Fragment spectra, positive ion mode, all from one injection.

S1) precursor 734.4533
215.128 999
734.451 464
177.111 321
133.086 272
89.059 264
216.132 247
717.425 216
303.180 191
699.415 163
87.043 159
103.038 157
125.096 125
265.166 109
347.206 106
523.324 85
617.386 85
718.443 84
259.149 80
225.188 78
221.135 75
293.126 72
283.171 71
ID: Composition C33H68NO16+; not identified further. Retention 3.1 min.
Annotated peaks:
87.043 = C4H7O2+
89.059 = C4H9O2+
103.038 = C4H7O3+
125.096 = C8H13O+
133.086 = C6H13O3+
177.111 = C8H17O4+
215.128 = C14H17NO+•
265.166 = C15H23NO3+•
303.180 = C15H27O6+
347.206 = C17H31O7+
617.386 = C32H57O11+
699.415 = C33H63O15+ loss of H2O + NH3
717.425 = C33H65O16+ loss of NH3
734.451 = precursor

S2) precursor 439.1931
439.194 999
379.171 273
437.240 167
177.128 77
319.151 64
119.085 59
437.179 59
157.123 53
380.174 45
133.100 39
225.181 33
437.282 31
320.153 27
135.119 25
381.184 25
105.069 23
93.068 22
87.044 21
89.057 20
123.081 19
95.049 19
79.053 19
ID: Likely formula C20H32O9 ([M+Na]+, ion C20H32NaO9+). Likely class: Carboxylic acids and derivatives. Retention 3.5 min.
Candidates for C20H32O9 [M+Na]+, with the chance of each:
8% CCCCC(OC(C)=O)C(OC(C)=O)C(OC(C)=O)C(CCCC=O)OC(C)=O
7% CC(=O)OC(C)CC(CC(CC1CC(OC(C)=O)CCO1)OC(C)=O)OC(C)=O
85% not listed
Annotated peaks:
79.053 = C6H7+
87.044 = C4H7O2+
95.049 = C6H7O+
105.069 = C8H9+
119.085 = C9H11+
123.081 = C8H11O+
133.100 = C10H13+
177.128 = C12H17O+
225.181 = C12H26NaO2+
379.171 = C18H28NaO7+ loss of C2H4O2
439.194 = precursor

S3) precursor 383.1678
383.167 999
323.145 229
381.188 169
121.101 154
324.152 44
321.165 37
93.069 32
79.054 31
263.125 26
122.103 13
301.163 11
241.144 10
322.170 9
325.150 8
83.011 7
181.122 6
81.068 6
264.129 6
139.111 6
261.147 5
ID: Likely formula C17H28O8 ([M+Na]+, ion C17H28NaO8+). Likely class: Carboxylic acids and derivatives. Retention 3.5 min.
Candidates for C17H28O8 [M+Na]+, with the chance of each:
25% 4,6,8-triacetyloxynonan-2-yl acetate, CC(=O)OC(C)CC(CC(CC(C)OC(C)=O)OC(C)=O)OC(C)=O
23% [5-acetyloxy-3,3-bis(2-acetyloxyethyl)pentyl] acetate, CC(=O)OCCC(CCOC(C)=O)(CCOC(C)=O)CCOC(C)=O
8% [(2R,3R,4R,5S)-3,4,5-triacetyloxynonan-2-yl] acetate, CCCCC(OC(C)=O)C(OC(C)=O)C(OC(C)=O)C(C)OC(C)=O
44% not listed
Annotated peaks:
79.054 = C6H7+
93.069 = C7H9+
121.101 = C9H13+
241.144 = C13H21O4+
301.163 = C15H25O6+ loss of C2H3NaO2
321.165 = C16H26NaO5+ loss of CH2O3
323.145 = C15H24NaO6+ loss of C2H4O2
383.167 = precursor

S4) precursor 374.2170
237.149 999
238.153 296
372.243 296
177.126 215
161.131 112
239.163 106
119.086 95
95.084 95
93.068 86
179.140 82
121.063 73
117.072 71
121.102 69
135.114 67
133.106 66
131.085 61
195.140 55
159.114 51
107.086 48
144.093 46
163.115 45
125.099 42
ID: Likely formula C18H28O7 ([M+NH4]+, ion C18H32NO7+). Retention 3.5 min.
Annotated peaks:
93.068 = C7H9+
95.084 = C7H11+
107.086 = C8H11+
121.102 = C9H13+
131.085 = C10H11+
161.131 = C12H17+
177.126 = C12H17O+
237.149 = C14H21O3+
239.163 = C14H23O3+

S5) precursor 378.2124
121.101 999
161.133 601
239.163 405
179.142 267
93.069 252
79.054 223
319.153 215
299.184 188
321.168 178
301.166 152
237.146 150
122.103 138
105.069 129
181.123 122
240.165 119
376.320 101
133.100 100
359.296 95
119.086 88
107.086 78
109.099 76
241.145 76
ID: Likely formula C17H28O8 ([M+NH4]+, ion C17H32NO8+). Likely class: Carboxylic acids and derivatives. Retention 3.6 min.
Candidates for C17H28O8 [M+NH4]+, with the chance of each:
14% [5-acetyloxy-3,3-bis(2-acetyloxyethyl)pentyl] acetate, CC(=O)OCCC(CCOC(C)=O)(CCOC(C)=O)CCOC(C)=O
11% 4,6,8-triacetyloxynonan-2-yl acetate, CC(=O)OC(C)CC(CC(CC(C)OC(C)=O)OC(C)=O)OC(C)=O
6% [(2R,3R,4R,5S)-3,4,5-triacetyloxynonan-2-yl] acetate, CCCCC(OC(C)=O)C(OC(C)=O)C(OC(C)=O)C(C)OC(C)=O
3% CC(=O)OCC(CCCCCC(COC(C)=O)OC(C)=O)OC(C)=O (in silico)
66% not listed
Annotated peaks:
79.054 = C6H7+
93.069 = C7H9+
105.069 = C8H9+
107.086 = C8H11+
119.086 = C9H11+
121.101 = C9H13+
133.100 = C10H13+
179.142 = C12H19O+
181.123 = C11H17O2+
237.146 = C14H21O3+
239.163 = C14H23O3+
299.184 = C16H27O5+ loss of CH5NO3

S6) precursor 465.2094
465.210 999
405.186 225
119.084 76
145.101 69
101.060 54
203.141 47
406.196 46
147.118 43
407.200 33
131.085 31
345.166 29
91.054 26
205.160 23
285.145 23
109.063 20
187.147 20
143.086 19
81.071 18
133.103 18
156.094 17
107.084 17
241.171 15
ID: Likely formula C22H34O9 ([M+Na]+, ion C22H34NaO9+). Retention 3.7 min.
Annotated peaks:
81.071 = C6H9+
91.054 = C7H7+
101.060 = C5H9O2+
119.084 = C9H11+
131.085 = C10H11+
143.086 = C11H11+
145.101 = C11H13+
187.147 = C14H19+
285.145 = C16H22NaO3+
345.166 = C18H26NaO5+
405.186 = C20H30NaO7+ loss of C2H4O2
407.200 = C20H32NaO7+ loss of C2H2O2
465.210 = precursor

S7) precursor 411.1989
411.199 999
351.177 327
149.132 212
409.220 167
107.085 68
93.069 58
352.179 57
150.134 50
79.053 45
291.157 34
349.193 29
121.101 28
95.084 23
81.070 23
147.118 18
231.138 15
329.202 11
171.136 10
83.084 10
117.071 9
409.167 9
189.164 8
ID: Likely formula C19H32O8 ([M+Na]+, ion C19H32NaO8+). Likely class: Carboxylic acids and derivatives. Retention 4.1 min.
Annotated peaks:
79.053 = C6H7+
81.070 = C6H9+
93.069 = C7H9+
95.084 = C7H11+
107.085 = C8H11+
121.101 = C9H13+
149.132 = C11H17+
351.177 = C17H28NaO6+ loss of C2H4O2
411.199 = precursor

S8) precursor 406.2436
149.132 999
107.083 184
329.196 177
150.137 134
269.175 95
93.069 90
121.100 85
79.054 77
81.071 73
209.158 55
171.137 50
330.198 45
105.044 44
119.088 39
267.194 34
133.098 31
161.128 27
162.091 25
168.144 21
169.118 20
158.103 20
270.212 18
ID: Likely formula C19H32O8 ([M+NH4]+, ion C19H36NO8+). Likely class: Carboxylic acids and derivatives. Retention 4.1 min.
Annotated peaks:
79.054 = C6H7+
93.069 = C7H9+
121.100 = C9H13+
149.132 = C11H17+
171.137 = C10H19O2+
269.175 = C15H25O4+
329.196 = C17H29O6+ loss of C2H7NO2

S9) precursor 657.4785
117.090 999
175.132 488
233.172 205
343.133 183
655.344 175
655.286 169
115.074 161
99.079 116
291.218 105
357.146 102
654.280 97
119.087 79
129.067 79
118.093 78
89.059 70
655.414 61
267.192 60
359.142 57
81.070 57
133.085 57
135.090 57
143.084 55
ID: PPG (11), CC(O)COC(C)COC(C)COC(C)COC(C)COC(C)COC(C)COC(C)COC(C)COC(C)COC(C)CO; C33H68O12, [M+H]+. No standard was run. Likely class: Organooxygen compounds. Retention 4.2 min.
Candidates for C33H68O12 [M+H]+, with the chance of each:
93% PPG (11), CC(O)COC(C)COC(C)COC(C)COC(C)COC(C)COC(C)COC(C)COC(C)COC(C)COC(C)CO
7% not listed
Annotated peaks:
81.070 = C6H9+
89.059 = C4H9O2+
99.079 = C6H11O+
117.090 = C6H13O2+
133.085 = C6H13O3+
175.132 = C9H19O3+

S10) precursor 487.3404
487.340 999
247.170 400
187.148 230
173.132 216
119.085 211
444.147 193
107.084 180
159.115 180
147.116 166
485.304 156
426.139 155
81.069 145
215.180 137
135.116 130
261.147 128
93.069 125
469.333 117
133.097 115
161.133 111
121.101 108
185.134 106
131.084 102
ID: Composition C30H47O5+; not identified further. Retention 4.2 min.
Annotated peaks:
81.069 = C6H9+
93.069 = C7H9+
107.084 = C8H11+
119.085 = C9H11+
121.101 = C9H13+
131.084 = C10H11+
135.116 = C10H15+
147.116 = C11H15+
159.115 = C12H15+
173.132 = C13H17+
187.148 = C14H19+
215.180 = C16H23+
247.170 = C16H23O2+
261.147 = C16H21O3+
487.340 = precursor

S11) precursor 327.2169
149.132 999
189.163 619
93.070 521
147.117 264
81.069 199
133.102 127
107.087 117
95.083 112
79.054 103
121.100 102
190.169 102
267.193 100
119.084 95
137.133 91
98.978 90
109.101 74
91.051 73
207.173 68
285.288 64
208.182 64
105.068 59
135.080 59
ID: Likely formula C18H30O5 ([M+H]+, ion C18H31O5+). Retention 4.2 min.
Annotated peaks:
79.054 = C6H7+
81.069 = C6H9+
93.070 = C7H9+
109.101 = C8H13+
119.084 = C9H11+
121.100 = C9H13+
135.080 = C9H11O+
137.133 = C10H17+
147.117 = C11H15+
149.132 = C11H17+
189.163 = C14H21+
207.173 = C14H23O+
267.193 = C16H27O3+ loss of C2H4O2

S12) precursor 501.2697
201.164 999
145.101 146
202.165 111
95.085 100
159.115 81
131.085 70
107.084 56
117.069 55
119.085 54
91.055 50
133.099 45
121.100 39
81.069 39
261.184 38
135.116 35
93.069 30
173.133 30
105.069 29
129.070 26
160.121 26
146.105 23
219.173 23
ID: Best ion formula, uncertain: C25H41O10+. Retention 4.5 min.
Annotated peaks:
95.085 = C7H11+
107.084 = C8H11+
117.069 = C9H9+
119.085 = C9H11+
131.085 = C10H11+
145.101 = C11H13+
159.115 = C12H15+
201.164 = C15H21+

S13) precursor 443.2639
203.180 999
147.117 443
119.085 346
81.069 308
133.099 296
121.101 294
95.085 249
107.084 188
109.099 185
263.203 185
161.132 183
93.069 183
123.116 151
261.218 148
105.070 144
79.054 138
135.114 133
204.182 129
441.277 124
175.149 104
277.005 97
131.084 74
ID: Likely formula C23H38O8 ([M+H]+, ion C23H39O8+). Retention 4.7 min.
Annotated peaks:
79.054 = C6H7+
81.069 = C6H9+
93.069 = C7H9+
95.085 = C7H11+
105.070 = C8H9+
119.085 = C9H11+
121.101 = C9H13+
123.116 = C9H15+
131.084 = C10H11+
147.117 = C11H15+
161.132 = C12H17+
203.180 = C15H23+

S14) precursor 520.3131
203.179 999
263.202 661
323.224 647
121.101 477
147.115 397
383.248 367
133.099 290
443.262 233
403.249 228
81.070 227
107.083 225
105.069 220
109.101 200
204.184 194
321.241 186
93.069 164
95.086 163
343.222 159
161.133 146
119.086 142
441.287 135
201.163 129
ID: Composition C25H46NO10+; not identified further. Retention 4.7 min.
Annotated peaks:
81.070 = C6H9+
93.069 = C7H9+
95.086 = C7H11+
105.069 = C8H9+
109.101 = C8H13+
119.086 = C9H11+
121.101 = C9H13+
147.115 = C11H15+
201.163 = C15H21+
203.179 = C15H23+
321.241 = C20H33O3+
323.224 = C22H29NO+•
403.249 = C24H35O5+
443.262 = C23H39O8+ loss of C2H7NO2

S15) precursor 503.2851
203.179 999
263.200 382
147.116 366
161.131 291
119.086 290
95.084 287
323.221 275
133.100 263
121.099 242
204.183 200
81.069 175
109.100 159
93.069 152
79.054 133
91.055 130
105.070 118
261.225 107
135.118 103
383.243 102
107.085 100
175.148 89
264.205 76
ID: Composition C25H43O10+; not identified further. Another ion of the same compound would help confirm this. Retention 4.7 min.
Annotated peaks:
79.054 = C6H7+
81.069 = C6H9+
91.055 = C7H7+
93.069 = C7H9+
95.084 = C7H11+
105.070 = C8H9+
107.085 = C8H11+
109.100 = C8H13+
119.086 = C9H11+
133.100 = C10H13+
147.116 = C11H15+
161.131 = C12H17+
175.148 = C13H19+
203.179 = C15H23+
263.200 = C17H27O2+
323.221 = C19H31O4+
383.243 = C21H35O6+

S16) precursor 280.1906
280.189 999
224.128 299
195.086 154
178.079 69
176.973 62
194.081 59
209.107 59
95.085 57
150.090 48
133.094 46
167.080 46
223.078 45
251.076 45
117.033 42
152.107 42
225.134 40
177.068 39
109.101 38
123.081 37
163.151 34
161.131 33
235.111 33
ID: Composition C16H26NO3+; not identified further. Retention 4.7 min.
Annotated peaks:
95.085 = C7H11+
109.101 = C8H13+
117.033 = C8H5O+
123.081 = C8H11O+
150.090 = C9H12NO+
152.107 = C9H14NO+
161.131 = C12H17+
194.081 = C10H12NO3+ loss of C6H14
224.128 = C12H18NO3+ loss of C4H8
225.134 = C12H19NO3+•
280.189 = precursor

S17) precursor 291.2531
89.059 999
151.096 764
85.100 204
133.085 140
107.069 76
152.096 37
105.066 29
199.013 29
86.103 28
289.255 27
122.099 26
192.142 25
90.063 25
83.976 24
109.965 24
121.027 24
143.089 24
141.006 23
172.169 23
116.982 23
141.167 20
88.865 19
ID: Likely formula C16H34O4 ([M+H]+, ion C16H35O4+). Likely class: Organooxygen compounds. Retention 4.8 min.
Candidates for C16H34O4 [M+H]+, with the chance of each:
30% 2-[2-(2-decoxyethoxy)ethoxy]ethanol, CCCCCCCCCCOCCOCCOCCO
16% 2-[2-[2-(8-methylnonoxy)ethoxy]ethoxy]ethanol, CC(C)CCCCCCCOCCOCCOCCO
6% 2-[2-[2-(7-methylnonoxy)ethoxy]ethoxy]ethanol, CCC(C)CCCCCCOCCOCCOCCO
6% 2-[2-[2-(3-methylnonoxy)ethoxy]ethoxy]ethanol, CCCCCCC(C)CCOCCOCCOCCO
42% not listed
Annotated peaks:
85.100 = C6H13+
107.069 = C4H11O3+
151.096 = C6H15O4+

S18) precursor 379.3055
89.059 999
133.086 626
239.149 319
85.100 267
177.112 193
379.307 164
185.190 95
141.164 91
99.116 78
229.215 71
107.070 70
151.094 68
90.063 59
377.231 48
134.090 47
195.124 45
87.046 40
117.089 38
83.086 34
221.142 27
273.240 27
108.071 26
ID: Level 3: related to the [M+H]+ ion of Laureth-5, CCCCCCCCCCCCOCCOCCOCCOCCOCCO, with -C2H4 (-28.0313 Da). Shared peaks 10, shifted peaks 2. Formula C20H42O6, [M+H]+. Likely change: C2H4 fewer (chain two carbons shorter). The scaffold is a hypothesis. Retention 4.8 min.
Annotated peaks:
83.086 = C6H11+
85.100 = C6H13+
89.059 = C4H9O2+
99.116 = C7H15+
133.086 = C6H13O3+
141.164 = C10H21+
177.112 = C8H17O4+
239.149 = C10H23O6+
379.307 = precursor

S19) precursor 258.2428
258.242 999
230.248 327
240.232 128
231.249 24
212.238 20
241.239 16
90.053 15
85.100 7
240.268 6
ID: Likely formula C15H31NO2 ([M+H]+, ion C15H32NO2+). Retention 4.9 min.
Annotated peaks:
212.238 = C14H30N+ loss of CH2O2
230.248 = C14H32NO+ loss of CO
240.232 = C15H30NO+ loss of H2O
258.242 = precursor

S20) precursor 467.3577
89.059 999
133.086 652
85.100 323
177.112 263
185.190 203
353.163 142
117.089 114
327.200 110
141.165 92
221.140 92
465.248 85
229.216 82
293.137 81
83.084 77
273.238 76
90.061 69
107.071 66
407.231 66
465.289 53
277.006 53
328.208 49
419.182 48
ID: Likely formula C24H50O8 ([M+H]+, ion C24H51O8+). Likely class: Organooxygen compounds. Retention 4.9 min.
Candidates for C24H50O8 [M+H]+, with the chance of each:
47% CCCCCCCCCCOCCOCCOCCOCCOCCOCCOCCO
53% not listed
Annotated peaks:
83.084 = C6H11+
85.100 = C6H13+
89.059 = C4H9O2+
133.086 = C6H13O3+
177.112 = C8H17O4+
185.190 = C12H25O+
229.216 = C14H29O2+
327.200 = C14H31O8+

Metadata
Source: Homo sapiens
Instrument: maXis
Extract: 90% ethanol
Material: feces (swab extract)
Dataset: AMG 500 09202016
Tags: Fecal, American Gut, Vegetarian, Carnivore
